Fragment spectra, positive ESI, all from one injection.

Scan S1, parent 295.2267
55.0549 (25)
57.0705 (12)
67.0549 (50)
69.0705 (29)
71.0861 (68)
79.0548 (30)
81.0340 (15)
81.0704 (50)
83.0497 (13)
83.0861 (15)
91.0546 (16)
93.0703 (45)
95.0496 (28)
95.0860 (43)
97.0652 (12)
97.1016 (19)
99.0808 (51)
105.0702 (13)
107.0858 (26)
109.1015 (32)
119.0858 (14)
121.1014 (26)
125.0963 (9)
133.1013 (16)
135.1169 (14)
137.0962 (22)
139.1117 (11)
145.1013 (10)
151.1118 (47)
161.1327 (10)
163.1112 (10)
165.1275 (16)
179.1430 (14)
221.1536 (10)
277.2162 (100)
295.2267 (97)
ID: Composition C18H31O3+; not identified further. tR 449 s.
Peak formulas, by exact mass: 55.0549 C4H7+; 57.0705 C4H9+; 67.0549 C5H7+; 69.0705 C5H9+; 71.0861 C5H11+; 79.0548 C6H7+; 81.0340 C5H5O+; 81.0704 C6H9+; 83.0497 C5H7O+; 83.0861 C6H11+; 91.0546 C7H7+; 93.0703 C7H9+; 95.0496 C6H7O+; 95.0860 C7H11+; 97.0652 C6H9O+; 97.1016 C7H13+; 99.0808 C6H11O+; 105.0702 C8H9+; 107.0858 C8H11+; 109.1015 C8H13+; 119.0858 C9H11+; 121.1014 C9H13+; 125.0963 C8H13O+; 133.1013 C10H13+; 135.1169 C10H15+; 137.0962 C9H13O+; 139.1117 C9H15O+; 145.1013 C11H13+; 151.1118 C10H15O+; 161.1327 C12H17+; 163.1112 C11H15O+; 165.1275 C11H17O+; 179.1430 C12H19O+; 221.1536 C14H21O2+ (C4H10O lost); 277.2162 C18H29O2+ (H2O lost); 295.2267 C18H31O3+ precursor

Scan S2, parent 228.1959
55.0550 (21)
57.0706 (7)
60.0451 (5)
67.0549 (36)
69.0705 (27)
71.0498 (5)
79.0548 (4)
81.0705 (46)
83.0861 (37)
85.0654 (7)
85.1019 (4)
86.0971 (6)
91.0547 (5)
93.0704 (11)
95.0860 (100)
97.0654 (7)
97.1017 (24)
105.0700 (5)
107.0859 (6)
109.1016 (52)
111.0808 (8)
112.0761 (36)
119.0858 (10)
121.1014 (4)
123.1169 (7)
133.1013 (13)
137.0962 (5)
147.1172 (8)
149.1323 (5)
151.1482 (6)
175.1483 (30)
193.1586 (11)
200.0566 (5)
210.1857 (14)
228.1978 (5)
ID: Composition C13H26NO2+; not identified further. Class: Fatty Acyls. tR 450 s.
Peak formulas, by exact mass: 55.0550 C4H7+; 57.0706 C4H9+; 60.0451 C2H6NO+; 67.0549 C5H7+; 69.0705 C5H9+; 71.0498 C4H7O+; 79.0548 C6H7+; 81.0705 C6H9+; 83.0861 C6H11+; 85.0654 C5H9O+; 85.1019 C6H13+; 86.0971 C5H12N+; 91.0547 C7H7+; 93.0704 C7H9+; 95.0860 C7H11+; 97.0654 C6H9O+; 97.1017 C7H13+; 105.0700 C8H9+; 107.0859 C8H11+; 109.1016 C8H13+; 111.0808 C7H11O+; 112.0761 C6H10NO+; 119.0858 C9H11+; 121.1014 C9H13+; 123.1169 C9H15+; 133.1013 C10H13+ (C3H13NO2 lost); 147.1172 C11H15+ (C2H11NO2 lost); 149.1323 C11H17+ (C2H9NO2 lost); 151.1482 C11H19+ (C2H7NO2 lost); 175.1483 C13H19+ (2 H2O + NH3 lost); 193.1586 C13H21O+ (H2O + NH3 lost); 210.1857 C13H24NO+ (H2O lost); 228.1978 C13H26NO2+ precursor

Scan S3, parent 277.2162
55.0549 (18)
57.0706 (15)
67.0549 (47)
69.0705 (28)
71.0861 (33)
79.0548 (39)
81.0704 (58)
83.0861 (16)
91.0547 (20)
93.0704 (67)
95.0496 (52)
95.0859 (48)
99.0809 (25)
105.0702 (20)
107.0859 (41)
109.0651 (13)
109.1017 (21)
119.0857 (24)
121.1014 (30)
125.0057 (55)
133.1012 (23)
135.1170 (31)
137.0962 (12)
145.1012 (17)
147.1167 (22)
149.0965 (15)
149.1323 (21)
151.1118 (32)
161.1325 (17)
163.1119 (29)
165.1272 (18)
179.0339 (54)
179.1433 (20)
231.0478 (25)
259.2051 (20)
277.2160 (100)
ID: Composition C18H29O2+; not identified further. May be an in-source fragment of S1. tR 449 s.
Peak formulas, by exact mass: 55.0549 C4H7+; 57.0706 C4H9+; 67.0549 C5H7+; 69.0705 C5H9+; 71.0861 C5H11+; 79.0548 C6H7+; 81.0704 C6H9+; 83.0861 C6H11+; 91.0547 C7H7+; 93.0704 C7H9+; 95.0496 C6H7O+; 95.0859 C7H11+; 99.0809 C6H11O+; 105.0702 C8H9+; 107.0859 C8H11+; 109.0651 C7H9O+; 109.1017 C8H13+; 119.0857 C9H11+; 121.1014 C9H13+; 133.1012 C10H13+; 135.1170 C10H15+; 137.0962 C9H13O+; 145.1012 C11H13+; 147.1167 C11H15+; 149.0965 C10H13O+; 149.1323 C11H17+; 151.1118 C10H15O+; 161.1325 C12H17+; 163.1119 C11H15O+; 165.1272 C11H17O+; 179.1433 C12H19O+ (C6H10O lost); 277.2160 C18H29O2+ precursor

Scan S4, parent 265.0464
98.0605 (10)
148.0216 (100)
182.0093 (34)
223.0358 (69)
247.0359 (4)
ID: Ion C12H13N2OS2+, likely [M+H]+ of C12H12N2OS2; structure open. tR 453 s.
Peak formulas, by exact mass: 98.0605 C5H8NO+; 148.0216 C8H6NS+; 182.0093 C8H8NS2+ (C4H5NO lost); 223.0358 C10H11N2S2+ (C2H2O lost); 247.0359 C12H11N2S2+ (H2O lost)

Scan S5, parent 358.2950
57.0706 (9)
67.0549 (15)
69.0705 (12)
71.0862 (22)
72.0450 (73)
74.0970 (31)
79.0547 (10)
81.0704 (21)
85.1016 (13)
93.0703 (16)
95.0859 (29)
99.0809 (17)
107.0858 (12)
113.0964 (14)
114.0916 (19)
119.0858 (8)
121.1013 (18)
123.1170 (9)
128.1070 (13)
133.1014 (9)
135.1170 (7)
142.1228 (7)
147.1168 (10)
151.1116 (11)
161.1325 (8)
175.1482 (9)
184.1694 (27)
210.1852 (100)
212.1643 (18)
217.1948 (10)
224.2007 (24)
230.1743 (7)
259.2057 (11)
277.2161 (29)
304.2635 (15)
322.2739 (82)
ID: Composition C20H40NO4+; not identified further. tR 447 s.
Peak formulas, by exact mass: 57.0706 C4H9+; 67.0549 C5H7+; 69.0705 C5H9+; 71.0862 C5H11+; 72.0450 C3H6NO+; 74.0970 C4H12N+; 79.0547 C6H7+; 81.0704 C6H9+; 85.1016 C6H13+; 93.0703 C7H9+; 95.0859 C7H11+; 99.0809 C6H11O+; 107.0858 C8H11+; 113.0964 C7H13O+; 114.0916 C6H12NO+; 119.0858 C9H11+; 121.1013 C9H13+; 123.1170 C9H15+; 128.1070 C7H14NO+; 133.1014 C10H13+; 135.1170 C10H15+; 142.1228 C8H16NO+; 147.1168 C11H15+; 151.1116 C10H15O+; 161.1325 C12H17+; 175.1482 C13H19+; 184.1694 C11H22NO+; 210.1852 C13H24NO+; 212.1643 C12H22NO2+; 224.2007 C14H26NO+; 259.2057 C18H27O+ (C2H13NO3 lost); 277.2161 C18H29O2+ (C2H11NO2 lost); 304.2635 C20H34NO+ (3 H2O lost)

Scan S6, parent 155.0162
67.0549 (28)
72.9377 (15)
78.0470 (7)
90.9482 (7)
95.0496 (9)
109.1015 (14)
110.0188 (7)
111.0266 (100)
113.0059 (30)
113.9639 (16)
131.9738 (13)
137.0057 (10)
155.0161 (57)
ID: Composition C7H7O2S+; not identified further. tR 445 s.
Peak formulas, by exact mass: 67.0549 C5H7+ (C2O2S lost); 95.0496 C6H7O+ (COS lost); 111.0266 C6H7S+ (CO2 lost); 113.0059 C5H5OS+ (C2H2O lost); 137.0057 C7H5OS+ (H2O lost); 155.0161 C7H7O2S+ precursor

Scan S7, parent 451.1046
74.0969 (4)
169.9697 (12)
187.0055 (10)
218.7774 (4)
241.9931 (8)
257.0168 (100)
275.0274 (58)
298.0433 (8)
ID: No confident match or formula. tR 452 s.

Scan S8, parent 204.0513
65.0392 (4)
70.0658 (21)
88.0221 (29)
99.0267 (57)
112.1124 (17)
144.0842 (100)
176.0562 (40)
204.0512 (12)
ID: Precursor ion composition C8H14NOS2+; no structure assigned. tR 454 s.
Peak formulas, by exact mass: 65.0392 C5H5+; 70.0658 C4H8N+; 88.0221 C3H6NS+; 99.0267 C5H7S+; 112.1124 C7H14N+ (COS2 lost); 144.0842 C7H14NS+ (COS lost); 176.0562 C7H14NS2+ (CO lost); 204.0512 C8H14NOS2+ precursor

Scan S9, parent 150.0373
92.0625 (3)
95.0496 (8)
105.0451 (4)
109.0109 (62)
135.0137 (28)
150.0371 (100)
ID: Composition C8H8NS+; not identified further. tR 457 s.
Peak formulas, by exact mass: 109.0109 C6H5S+ (C2H3N lost); 135.0137 C7H5NS+•; 150.0371 C8H8NS+ precursor

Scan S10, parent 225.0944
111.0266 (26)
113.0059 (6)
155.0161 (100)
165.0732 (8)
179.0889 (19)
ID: Composition C12H17O2S+; not identified further. tR 445 s.
Peak formulas, by exact mass: 111.0266 C6H7S+; 113.0059 C5H5OS+; 155.0161 C7H7O2S+ (C5H10 lost); 165.0732 C10H13S+ (C2H4O2 lost); 179.0889 C11H15S+ (CH2O2 lost)

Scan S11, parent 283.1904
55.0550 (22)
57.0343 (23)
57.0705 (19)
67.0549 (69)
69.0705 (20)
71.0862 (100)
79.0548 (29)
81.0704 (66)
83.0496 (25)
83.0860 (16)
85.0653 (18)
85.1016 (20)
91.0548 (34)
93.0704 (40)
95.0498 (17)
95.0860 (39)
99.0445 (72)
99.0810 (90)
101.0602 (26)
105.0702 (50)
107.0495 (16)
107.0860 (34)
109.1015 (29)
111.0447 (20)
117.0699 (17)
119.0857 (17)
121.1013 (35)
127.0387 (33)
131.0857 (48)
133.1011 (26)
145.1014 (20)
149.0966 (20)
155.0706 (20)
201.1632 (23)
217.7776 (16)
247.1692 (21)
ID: Composition C16H27O4+; not identified further. tR 448 s.
Peak formulas, by exact mass: 55.0550 C4H7+; 57.0343 C3H5O+; 57.0705 C4H9+; 67.0549 C5H7+; 69.0705 C5H9+; 71.0862 C5H11+; 79.0548 C6H7+; 81.0704 C6H9+; 83.0496 C5H7O+; 83.0860 C6H11+; 85.0653 C5H9O+; 85.1016 C6H13+; 91.0548 C7H7+; 93.0704 C7H9+; 95.0498 C6H7O+; 95.0860 C7H11+; 99.0445 C5H7O2+; 99.0810 C6H11O+; 101.0602 C5H9O2+; 105.0702 C8H9+; 107.0495 C7H7O+; 107.0860 C8H11+; 109.1015 C8H13+; 111.0447 C6H7O2+; 117.0699 C9H9+; 119.0857 C9H11+; 121.1013 C9H13+; 127.0387 C6H7O3+; 131.0857 C10H11+; 133.1011 C10H13+; 145.1014 C11H13+; 149.0966 C10H13O+; 155.0706 C8H11O3+; 247.1692 C16H23O2+ (2 H2O lost)

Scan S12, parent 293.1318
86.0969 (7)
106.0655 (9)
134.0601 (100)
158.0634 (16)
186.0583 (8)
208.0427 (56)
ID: Ion C15H21N2O2S+, likely [M+H]+ of C15H20N2O2S; structure open. tR 456 s.
Possible structures for C15H20N2O2S [M+H]+ (probability): CN(C(=O)SCC(=O)N1CCCCC1)c1ccccc1 (in silico) (11%); none of these (89%)
Peak formulas, by exact mass: 86.0969 C5H12N+; 106.0655 C7H8N+; 134.0601 C8H8NO+; 158.0634 C7H12NOS+; 186.0583 C8H12NO2S+; 208.0427 C10H10NO2S+ (C5H11N lost)

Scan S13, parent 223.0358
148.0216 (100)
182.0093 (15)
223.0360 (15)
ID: Composition C10H11N2S2+; not identified further. Class: Benzothiazoles. tR 454 s.
Peak formulas, by exact mass: 148.0216 C8H6NS+ (C2H5NS lost); 182.0093 C8H8NS2+ (C2H3N lost); 223.0360 C10H11N2S2+ precursor

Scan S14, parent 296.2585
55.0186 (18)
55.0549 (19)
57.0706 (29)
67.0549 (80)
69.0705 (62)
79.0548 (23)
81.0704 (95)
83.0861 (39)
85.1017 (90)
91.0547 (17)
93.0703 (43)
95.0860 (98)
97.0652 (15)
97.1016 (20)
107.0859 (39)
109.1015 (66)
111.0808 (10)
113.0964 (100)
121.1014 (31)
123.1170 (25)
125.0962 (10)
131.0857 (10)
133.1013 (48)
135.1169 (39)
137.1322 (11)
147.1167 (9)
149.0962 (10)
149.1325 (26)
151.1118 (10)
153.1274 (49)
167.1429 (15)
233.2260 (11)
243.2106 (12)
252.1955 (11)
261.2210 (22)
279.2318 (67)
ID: Composition C18H34NO2+; not identified further. tR 450 s.
Peak formulas, by exact mass: 55.0186 C3H3O+; 55.0549 C4H7+; 57.0706 C4H9+; 67.0549 C5H7+; 69.0705 C5H9+; 79.0548 C6H7+; 81.0704 C6H9+; 83.0861 C6H11+; 85.1017 C6H13+; 91.0547 C7H7+; 93.0703 C7H9+; 95.0860 C7H11+; 97.0652 C6H9O+; 97.1016 C7H13+; 107.0859 C8H11+; 109.1015 C8H13+; 111.0808 C7H11O+; 113.0964 C7H13O+; 121.1014 C9H13+; 123.1170 C9H15+; 125.0962 C8H13O+; 131.0857 C10H11+; 133.1013 C10H13+; 135.1169 C10H15+; 137.1322 C10H17+; 147.1167 C11H15+; 149.0962 C10H13O+; 149.1325 C11H17+; 151.1118 C10H15O+; 153.1274 C10H17O+; 167.1429 C11H19O+; 233.2260 C17H29+ (CH5NO2 lost); 243.2106 C18H27+ (2 H2O + NH3 lost); 252.1955 C15H26NO2+ (C3H8 lost); 261.2210 C18H29O+ (H2O + NH3 lost); 279.2318 C18H31O2+ (NH3 lost)

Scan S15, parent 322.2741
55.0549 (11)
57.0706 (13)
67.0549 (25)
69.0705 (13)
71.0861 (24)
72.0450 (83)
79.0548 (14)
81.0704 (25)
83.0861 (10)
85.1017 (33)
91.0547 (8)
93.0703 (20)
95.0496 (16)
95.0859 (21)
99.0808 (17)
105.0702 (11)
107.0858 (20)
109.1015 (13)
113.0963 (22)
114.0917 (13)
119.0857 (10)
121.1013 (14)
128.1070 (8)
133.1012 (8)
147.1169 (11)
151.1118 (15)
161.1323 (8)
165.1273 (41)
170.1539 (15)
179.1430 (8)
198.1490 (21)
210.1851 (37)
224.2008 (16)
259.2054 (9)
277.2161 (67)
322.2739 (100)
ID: Composition C20H36NO2+; not identified further. tR 458 s.
Peak formulas, by exact mass: 55.0549 C4H7+; 57.0706 C4H9+; 67.0549 C5H7+; 69.0705 C5H9+; 71.0861 C5H11+; 72.0450 C3H6NO+; 79.0548 C6H7+; 81.0704 C6H9+; 83.0861 C6H11+; 85.1017 C6H13+; 91.0547 C7H7+; 93.0703 C7H9+; 95.0496 C6H7O+; 95.0859 C7H11+; 99.0808 C6H11O+; 105.0702 C8H9+; 107.0858 C8H11+; 109.1015 C8H13+; 113.0963 C7H13O+; 114.0917 C6H12NO+; 119.0857 C9H11+; 121.1013 C9H13+; 128.1070 C7H14NO+; 133.1012 C10H13+; 147.1169 C11H15+; 151.1118 C10H15O+; 161.1323 C12H17+; 165.1273 C11H17O+; 170.1539 C10H20NO+; 179.1430 C12H19O+; 198.1490 C11H20NO2+; 210.1851 C13H24NO+; 224.2008 C14H26NO+ (C6H10O lost); 259.2054 C18H27O+ (C2H9NO lost); 277.2161 C18H29O2+ (C2H7N lost); 322.2739 C20H36NO2+ precursor

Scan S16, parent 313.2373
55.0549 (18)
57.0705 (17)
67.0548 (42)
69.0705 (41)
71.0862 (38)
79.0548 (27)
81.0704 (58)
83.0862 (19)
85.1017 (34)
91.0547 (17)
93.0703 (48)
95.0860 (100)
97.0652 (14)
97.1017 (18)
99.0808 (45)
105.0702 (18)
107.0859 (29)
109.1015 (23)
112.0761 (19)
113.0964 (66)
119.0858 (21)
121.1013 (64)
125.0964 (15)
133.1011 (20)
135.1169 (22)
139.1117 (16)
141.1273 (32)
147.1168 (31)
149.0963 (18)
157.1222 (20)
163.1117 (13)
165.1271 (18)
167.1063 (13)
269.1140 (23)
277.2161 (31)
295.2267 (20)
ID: Composition C18H33O4+; not identified further. tR 453 s.
Peak formulas, by exact mass: 55.0549 C4H7+; 57.0705 C4H9+; 67.0548 C5H7+; 69.0705 C5H9+; 71.0862 C5H11+; 79.0548 C6H7+; 81.0704 C6H9+; 83.0862 C6H11+; 85.1017 C6H13+; 91.0547 C7H7+; 93.0703 C7H9+; 95.0860 C7H11+; 97.0652 C6H9O+; 97.1017 C7H13+; 99.0808 C6H11O+; 105.0702 C8H9+; 107.0859 C8H11+; 109.1015 C8H13+; 113.0964 C7H13O+; 119.0858 C9H11+; 121.1013 C9H13+; 125.0964 C8H13O+; 133.1011 C10H13+; 135.1169 C10H15+; 139.1117 C9H15O+; 141.1273 C9H17O+; 147.1168 C11H15+; 149.0963 C10H13O+; 157.1222 C9H17O2+; 163.1117 C11H15O+; 165.1271 C11H17O+; 167.1063 C10H15O2+; 277.2161 C18H29O2+ (2 H2O lost); 295.2267 C18H31O3+ (H2O lost)

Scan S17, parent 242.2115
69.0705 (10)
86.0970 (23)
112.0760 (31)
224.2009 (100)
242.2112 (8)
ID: Ion C14H28NO2+, likely [M+H]+ of C14H27NO2; structure open. tR 454 s.
Peak formulas, by exact mass: 69.0705 C5H9+; 86.0970 C5H12N+; 112.0760 C6H10NO+; 224.2009 C14H26NO+ (H2O lost); 242.2112 C14H28NO2+ precursor

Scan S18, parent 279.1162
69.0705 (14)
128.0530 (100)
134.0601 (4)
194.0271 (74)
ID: Ion C14H19N2O2S+, likely [M+H]+ of C14H18N2O2S; structure open. tR 453 s.
Possible structures for C14H18N2O2S [M+H]+ (probability): CN(C(=S)N1CCCCC1)c1ccc(C(=O)O)cc1 (in silico) (11%); none of these (89%)
Peak formulas, by exact mass: 69.0705 C5H9+; 128.0530 C6H10NS+; 134.0601 C8H8NO+; 194.0271 C9H8NO2S+ (C5H11N lost)

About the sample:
Acquired on: Q Exactive HF
Preparation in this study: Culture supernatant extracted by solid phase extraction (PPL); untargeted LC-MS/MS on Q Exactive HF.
Material: culture supernatant
Extract: solid phase extraction (PPL)
Project: Iron Oxidizing Bacteria Exo-Metabolomics
